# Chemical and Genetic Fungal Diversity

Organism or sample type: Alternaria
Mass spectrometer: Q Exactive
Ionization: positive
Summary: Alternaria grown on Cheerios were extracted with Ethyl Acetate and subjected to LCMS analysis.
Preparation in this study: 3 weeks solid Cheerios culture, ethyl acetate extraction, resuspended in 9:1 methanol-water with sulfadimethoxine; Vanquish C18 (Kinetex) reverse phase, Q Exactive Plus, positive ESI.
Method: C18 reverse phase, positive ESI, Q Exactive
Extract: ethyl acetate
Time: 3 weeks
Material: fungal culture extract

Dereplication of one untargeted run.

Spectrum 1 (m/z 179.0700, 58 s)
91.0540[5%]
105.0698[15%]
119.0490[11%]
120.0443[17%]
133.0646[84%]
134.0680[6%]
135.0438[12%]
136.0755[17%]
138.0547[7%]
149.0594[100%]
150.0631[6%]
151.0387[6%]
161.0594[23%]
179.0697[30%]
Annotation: Ion C10H11O3+, likely [M+H]+ of C10H10O3; structure open. Estimated probability 0.86.
Peak formulas, by exact mass: m/z 91.0540 C7H7+; m/z 105.0698 C8H9+; m/z 119.0490 C8H7O+; m/z 133.0646 C9H9O+; m/z 135.0438 C8H7O2+; m/z 149.0594 C9H9O2+; m/z 151.0387 C8H7O3+; m/z 161.0594 C10H9O2+; m/z 179.0697 precursor

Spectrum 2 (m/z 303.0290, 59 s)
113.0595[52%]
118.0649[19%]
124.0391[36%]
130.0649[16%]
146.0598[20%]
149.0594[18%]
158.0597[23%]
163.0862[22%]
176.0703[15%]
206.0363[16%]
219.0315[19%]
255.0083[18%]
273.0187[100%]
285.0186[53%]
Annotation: Ion C12H13Cl2N2O3+, likely [M+H]+ of C12H12Cl2N2O3; structure open. Estimated probability 0.91.
Peak formulas, by exact mass: m/z 113.0595 C6H9O2+; m/z 118.0649 C8H8N+; m/z 124.0391 C6H6NO2+; m/z 130.0649 C9H8N+; m/z 146.0598 C9H8NO+; m/z 149.0594 C9H9O2+; m/z 158.0597 C10H8NO+; m/z 163.0862 C9H11N2O+; m/z 176.0703 C10H10NO2+; m/z 206.0363 C11H9ClNO+; m/z 219.0315 C11H8ClN2O+; m/z 255.0083 C11H9Cl2N2O+; m/z 273.0187 C11H11Cl2N2O2+; m/z 285.0186 C12H11Cl2N2O2+

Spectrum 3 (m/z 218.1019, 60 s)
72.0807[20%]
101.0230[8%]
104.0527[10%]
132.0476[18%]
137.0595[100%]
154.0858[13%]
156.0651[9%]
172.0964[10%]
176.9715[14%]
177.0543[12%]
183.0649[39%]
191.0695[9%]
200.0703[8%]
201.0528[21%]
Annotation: Composition C9H16NO5+; not identified further. Estimated probability 0.98.
Peak formulas, by exact mass: m/z 72.0807 C4H10N+; m/z 101.0230 C4H5O3+; m/z 137.0595 C8H9O2+; m/z 154.0858 C8H12NO2+; m/z 156.0651 C7H10NO3+; m/z 172.0964 C8H14NO3+; m/z 183.0649 C9H11O4+
